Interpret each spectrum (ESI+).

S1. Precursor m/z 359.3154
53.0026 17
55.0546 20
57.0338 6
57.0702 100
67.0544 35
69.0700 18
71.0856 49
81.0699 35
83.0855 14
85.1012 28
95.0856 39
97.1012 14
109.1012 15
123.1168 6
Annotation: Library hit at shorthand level: MG 18:0 | C21H42O4 | [M+H]+. Belongs to monoacylglycerol. Elutes at 5.4 min.

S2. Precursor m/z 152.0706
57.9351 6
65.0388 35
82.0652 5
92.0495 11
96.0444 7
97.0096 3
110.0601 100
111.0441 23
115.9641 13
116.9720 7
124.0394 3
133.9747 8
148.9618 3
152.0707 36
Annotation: Neutral formula C8H9NO2 ([M+H]+); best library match 2-Acetamidophenol, SMILES CC(=O)Nc1ccccc1O. Ambiguous: 3-Acetamidophenol (CC(=O)Nc1cccc(O)c1) fits too. Elutes at 5.6 min.

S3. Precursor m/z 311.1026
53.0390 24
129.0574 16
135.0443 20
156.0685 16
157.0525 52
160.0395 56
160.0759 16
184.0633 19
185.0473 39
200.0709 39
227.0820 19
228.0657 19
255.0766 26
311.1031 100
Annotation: Unassigned. Elutes at 5.8 min.

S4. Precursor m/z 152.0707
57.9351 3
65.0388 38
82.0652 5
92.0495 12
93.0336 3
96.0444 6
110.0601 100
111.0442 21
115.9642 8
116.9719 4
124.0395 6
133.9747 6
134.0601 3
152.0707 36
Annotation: Level 2: 2-Acetamidophenol | C8H9NO2 | [M+H]+ | CC(=O)Nc1ccccc1O Could also be 3-Acetamidophenol (CC(=O)Nc1cccc(O)c1). Elutes at 5.8 min.

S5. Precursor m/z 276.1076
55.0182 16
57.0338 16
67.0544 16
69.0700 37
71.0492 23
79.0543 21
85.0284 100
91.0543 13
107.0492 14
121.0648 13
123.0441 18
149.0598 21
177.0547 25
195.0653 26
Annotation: No annotation. Elutes at 5.9 min.

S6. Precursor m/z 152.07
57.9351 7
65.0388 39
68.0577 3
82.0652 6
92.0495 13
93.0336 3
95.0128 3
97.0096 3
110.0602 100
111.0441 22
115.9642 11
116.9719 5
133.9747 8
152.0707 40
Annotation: 2-Acetamidophenol, C8H9NO2, [M+H]+, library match (level 2). SMILES CC(=O)Nc1ccccc1O Could also be 3-Acetamidophenol (CC(=O)Nc1cccc(O)c1). Belongs to Benzenoids > Benzene and substituted derivatives. Elutes at 6.0 min.

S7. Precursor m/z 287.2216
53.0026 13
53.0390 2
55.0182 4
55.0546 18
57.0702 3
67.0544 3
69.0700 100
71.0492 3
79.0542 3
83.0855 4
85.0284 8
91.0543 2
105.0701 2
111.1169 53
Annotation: Fragment formulas: 111.1169 C8H15+, 69.0700 C5H9+, 55.0546 C4H7+. [M+H]+, C16H30O4, CC(C)C(=O)OCC(C)(C)C(OC(=O)C(C)C)C(C)C, 2,2,4-Trimethyl-1,3-pentadienol diisobutyrate [level 2] No standard was run, so an isomer is possible. Elutes at 6.0 min.

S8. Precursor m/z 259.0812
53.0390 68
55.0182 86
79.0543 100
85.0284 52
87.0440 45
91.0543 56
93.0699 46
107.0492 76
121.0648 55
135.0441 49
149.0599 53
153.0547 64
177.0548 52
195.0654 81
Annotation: Not annotated. Elutes at 6.1 min.

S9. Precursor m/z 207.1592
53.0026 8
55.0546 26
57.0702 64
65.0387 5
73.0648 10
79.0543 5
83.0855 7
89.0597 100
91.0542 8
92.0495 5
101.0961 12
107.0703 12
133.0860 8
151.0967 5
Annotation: No annotation. Elutes at 6.1 min.

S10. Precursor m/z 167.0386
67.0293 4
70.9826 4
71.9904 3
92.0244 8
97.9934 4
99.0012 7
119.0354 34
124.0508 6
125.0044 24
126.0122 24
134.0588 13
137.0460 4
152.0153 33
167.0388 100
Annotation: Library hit: Thiopurine s-methylether; C6H6N4S; [M+H]+; CSc1ncnc2nc[nH]c12. Elutes at 6.2 min.

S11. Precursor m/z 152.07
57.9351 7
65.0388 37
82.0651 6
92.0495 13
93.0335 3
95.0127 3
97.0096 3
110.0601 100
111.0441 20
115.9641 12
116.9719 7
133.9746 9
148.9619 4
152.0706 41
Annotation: [M+H]+ of 2-Acetamidophenol (C8H9NO2); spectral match. c1cccc(O)c1NC(C)=O Alternative with the same formula: 3-Acetamidophenol (CC(=O)Nc1cccc(O)c1). Elutes at 6.3 min.

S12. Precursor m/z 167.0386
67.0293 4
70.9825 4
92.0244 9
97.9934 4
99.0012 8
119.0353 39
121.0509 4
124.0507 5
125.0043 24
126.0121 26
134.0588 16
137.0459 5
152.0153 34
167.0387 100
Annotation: Peaks explained: 126.0121 C4H4N3S+, 119.0353 C5H3N4+, 92.0244 C4H2N3+. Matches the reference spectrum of Thiopurine s-methylether. Formula C6H6N4S, ion [M+H]+, structure CSc1ncnc2nc[nH]c12. Stereochemistry is not determined. Elutes at 6.4 min.

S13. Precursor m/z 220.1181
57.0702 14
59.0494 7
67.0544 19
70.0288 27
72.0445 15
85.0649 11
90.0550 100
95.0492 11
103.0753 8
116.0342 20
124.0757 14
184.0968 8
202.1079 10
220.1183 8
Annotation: pantothenic acid, C9H17NO5, [M+H]+, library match (level 2). SMILES CC(C)(CO)C(O)C(=O)NCCC(=O)O. Elutes at 6.5 min.

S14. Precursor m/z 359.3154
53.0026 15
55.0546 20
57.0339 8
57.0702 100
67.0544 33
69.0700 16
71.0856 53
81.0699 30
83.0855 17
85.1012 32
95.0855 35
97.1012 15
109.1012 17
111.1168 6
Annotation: [M+H]+ of MG 18:0, C21H42O4; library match, given at the level the spectrum supports. Elutes at 6.5 min.

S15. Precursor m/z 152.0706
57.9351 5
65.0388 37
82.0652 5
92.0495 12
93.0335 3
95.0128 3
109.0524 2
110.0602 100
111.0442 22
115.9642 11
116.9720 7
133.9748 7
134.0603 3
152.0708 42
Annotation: Level 2: 2-Acetamidophenol | C8H9NO2 | [M+H]+ | c1cccc(NC(C)=O)c1O Alternative with the same formula: 3-Acetamidophenol (CC(=O)Nc1cccc(O)c1). Elutes at 6.5 min.

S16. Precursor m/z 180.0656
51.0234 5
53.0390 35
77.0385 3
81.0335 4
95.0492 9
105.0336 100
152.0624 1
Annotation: Unassigned. Elutes at 6.5 min.

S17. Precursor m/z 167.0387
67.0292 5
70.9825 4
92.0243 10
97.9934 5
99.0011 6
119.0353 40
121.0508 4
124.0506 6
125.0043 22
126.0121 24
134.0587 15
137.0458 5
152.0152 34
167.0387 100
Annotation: The precursor loses CH4S (methanethiol) to 119.0353. [M+H]+, C6H6N4S, CSc1ncnc2nc[nH]c12, Thiopurine s-methylether [level 2] No standard was run, so an isomer is possible. (Organoheterocyclic compounds / Imidazopyrimidines). Elutes at 6.6 min.

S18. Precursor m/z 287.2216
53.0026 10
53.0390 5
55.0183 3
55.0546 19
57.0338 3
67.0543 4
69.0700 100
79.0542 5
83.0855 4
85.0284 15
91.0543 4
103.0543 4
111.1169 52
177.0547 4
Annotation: C16H30O4, [M+H]+: 2,2,4-Trimethyl-1,3-pentadienol diisobutyrate or an isomer (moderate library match). CC(C)C(=O)OCC(C)(C)C(OC(=O)C(C)C)C(C)C. (Organic acids and derivatives > Carboxylic acids and derivatives). Elutes at 6.6 min.

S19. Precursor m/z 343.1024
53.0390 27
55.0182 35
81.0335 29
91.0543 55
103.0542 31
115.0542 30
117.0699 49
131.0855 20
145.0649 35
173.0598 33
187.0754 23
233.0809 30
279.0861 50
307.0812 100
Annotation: Unknown. Elutes at 6.7 min.

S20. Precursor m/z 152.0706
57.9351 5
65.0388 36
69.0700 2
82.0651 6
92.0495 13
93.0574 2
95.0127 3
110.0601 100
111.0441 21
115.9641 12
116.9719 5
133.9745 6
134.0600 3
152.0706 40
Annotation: Losses: C2H2O (ketene) to 110.0601. [M+H]+ of 2-Acetamidophenol (C8H9NO2); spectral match. C(C)(=O)Nc1ccccc1O Alternative with the same formula: Acetaminophen (CC(=O)Nc1ccc(O)cc1). Elutes at 6.7 min.

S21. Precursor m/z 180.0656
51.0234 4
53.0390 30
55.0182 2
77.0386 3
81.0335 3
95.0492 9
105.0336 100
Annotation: Unknown. Elutes at 6.8 min.

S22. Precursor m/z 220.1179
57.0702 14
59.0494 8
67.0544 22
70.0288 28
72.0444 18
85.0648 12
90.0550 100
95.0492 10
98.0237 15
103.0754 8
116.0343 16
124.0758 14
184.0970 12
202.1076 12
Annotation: Fragments: 90.0550 C3H8NO2+, 72.0444 C3H6NO+, 70.0288 C3H4NO+, 67.0544 C5H7+. [M+H]+ of pantothenic acid (C9H17NO5); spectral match. O=C(NCCC(=O)O)C(O)C(C)(C)CO Stereochemistry is not determined. Belongs to Organic oxygen compounds > Organooxygen compounds. Elutes at 6.8 min.

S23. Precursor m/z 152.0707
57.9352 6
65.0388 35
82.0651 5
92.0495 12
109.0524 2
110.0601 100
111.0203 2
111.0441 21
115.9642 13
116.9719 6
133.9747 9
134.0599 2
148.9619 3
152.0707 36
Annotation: The precursor loses H2O (water) to 134.0599, C2H2O (ketene) to 110.0601. Neutral formula C8H9NO2 ([M+H]+); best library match 2-Acetamidophenol, SMILES CC(=O)Nc1ccccc1O. Ambiguous: 3-Acetamidophenol (CC(=O)Nc1cccc(O)c1) fits too. Elutes at 6.9 min.

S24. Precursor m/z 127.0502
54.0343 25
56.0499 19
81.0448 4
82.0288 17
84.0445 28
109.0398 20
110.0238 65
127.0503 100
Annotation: Fragments: 110.0238 C5H4NO2+, 109.0398 C5H5N2O+, 84.0445 C4H6NO+, 82.0288 C4H4NO+, 56.0499 C3H6N+, 54.0343 C3H4N+. Neutral formula C5H6N2O2 ([M+H]+); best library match Thymine, SMILES Cc1cnc(O)nc1O. Compound class: Organoheterocyclic compounds > Diazines. Elutes at 6.9 min.

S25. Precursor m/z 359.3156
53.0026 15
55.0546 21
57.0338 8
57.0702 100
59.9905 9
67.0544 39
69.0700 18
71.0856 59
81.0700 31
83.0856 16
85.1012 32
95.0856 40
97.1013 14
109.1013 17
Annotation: Fragments: 71.0856 C5H11+, 57.0702 C4H9+. [M+H]+ of MG 18:0, C21H42O4; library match, given at the level the spectrum supports. The spectrum gives chain length, not branching or attachment site. Compound class: monoacylglycerol. Elutes at 7.0 min.

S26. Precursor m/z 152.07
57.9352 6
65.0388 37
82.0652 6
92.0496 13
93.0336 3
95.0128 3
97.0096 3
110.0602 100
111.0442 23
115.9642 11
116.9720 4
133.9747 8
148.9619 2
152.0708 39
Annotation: Main product ions: 111.0442 C6H7O2+, 110.0602 C6H8NO+, 65.0388 C5H5+. [M+H]+, C8H9NO2, CC(=O)Nc1ccccc1O, 2-Acetamidophenol [level 2] Alternative with the same formula: 3-Acetamidophenol (CC(=O)Nc1cccc(O)c1). Elutes at 7.1 min.

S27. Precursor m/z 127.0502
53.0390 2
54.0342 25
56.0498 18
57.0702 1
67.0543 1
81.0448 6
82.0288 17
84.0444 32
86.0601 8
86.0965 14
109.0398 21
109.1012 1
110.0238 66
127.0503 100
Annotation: The precursor loses H3N (ammonia) to 110.0238. Thymine, C5H6N2O2, [M+H]+, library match (level 2). SMILES Cc1cnc(O)nc1O A positional isomer or stereoisomer could give the same spectrum. Class: Organoheterocyclic compounds / Diazines. Elutes at 7.1 min.

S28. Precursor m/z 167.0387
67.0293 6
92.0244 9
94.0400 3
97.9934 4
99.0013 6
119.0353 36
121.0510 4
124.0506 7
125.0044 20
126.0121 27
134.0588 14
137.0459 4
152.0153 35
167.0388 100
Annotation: Fragments: 126.0121 C4H4N3S+, 121.0510 C5H5N4+, 119.0353 C5H3N4+, 99.0013 C3H3N2S+, 92.0244 C4H2N3+, 67.0293 C3H3N2+. Level 2: Thiopurine s-methylether | C6H6N4S | [M+H]+ | CSc1ncnc2nc[nH]c12 A positional isomer or stereoisomer could give the same spectrum. Belongs to Organoheterocyclic compounds / Imidazopyrimidines. Elutes at 7.2 min.

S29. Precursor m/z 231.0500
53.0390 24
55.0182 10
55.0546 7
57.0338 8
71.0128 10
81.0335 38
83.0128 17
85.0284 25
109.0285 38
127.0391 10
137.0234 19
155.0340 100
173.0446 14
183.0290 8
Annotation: No confident match or formula. Elutes at 7.2 min.

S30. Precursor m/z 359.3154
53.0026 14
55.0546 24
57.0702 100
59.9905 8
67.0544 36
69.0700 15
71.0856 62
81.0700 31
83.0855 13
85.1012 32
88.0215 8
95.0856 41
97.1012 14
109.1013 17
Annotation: MG 18:0, C21H42O4, [M+H]+ (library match). Branching and the place of the chain on the backbone are not determined. Class: monoacylglycerol. Elutes at 7.3 min.

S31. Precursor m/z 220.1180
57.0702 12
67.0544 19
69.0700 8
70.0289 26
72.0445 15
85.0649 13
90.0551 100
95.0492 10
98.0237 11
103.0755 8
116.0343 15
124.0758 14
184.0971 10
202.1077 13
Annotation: Putatively pantothenic acid (C9H17NO5, [M+H]+): CC(C)(CO)C(O)C(=O)NCCC(=O)O Isomers are not excluded. Belongs to Organic oxygen compounds > Organooxygen compounds. Elutes at 7.3 min.

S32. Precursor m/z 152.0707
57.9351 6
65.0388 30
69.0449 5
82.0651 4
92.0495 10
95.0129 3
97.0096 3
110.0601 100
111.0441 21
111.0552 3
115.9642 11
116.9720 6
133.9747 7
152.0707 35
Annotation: 2-Acetamidophenol, C8H9NO2, [M+H]+, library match (level 2). SMILES CC(=O)Nc1ccccc1O Ambiguous: 3-Acetamidophenol (CC(=O)Nc1cccc(O)c1) fits too. Elutes at 7.3 min.

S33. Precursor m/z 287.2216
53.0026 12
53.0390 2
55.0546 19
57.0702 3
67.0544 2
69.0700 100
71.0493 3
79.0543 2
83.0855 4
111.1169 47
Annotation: Putatively 2,2,4-Trimethyl-1,3-pentadienol diisobutyrate (C16H30O4, [M+H]+): CC(C)C(=O)OCC(C)(C)C(OC(=O)C(C)C)C(C)C Regioisomers cannot be ruled out by MS2. Belongs to Organic acids and derivatives / Carboxylic acids and derivatives. Elutes at 7.4 min.

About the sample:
MS platform: Q Exactive
Study design: Reference metabolite standards were measured by pHILIC and HILIC LC-MS and MS/MS for metabolite identification. Standards were split into three mixtures to limit solubility, co-elution and isomer problems.
Method: MS/MS fragmentation, positive mode
Material: metabolite standard mixture 2 (amino acids, organic acids, sugars, lactones, carnitine, choline)
Run type: standard
Dataset: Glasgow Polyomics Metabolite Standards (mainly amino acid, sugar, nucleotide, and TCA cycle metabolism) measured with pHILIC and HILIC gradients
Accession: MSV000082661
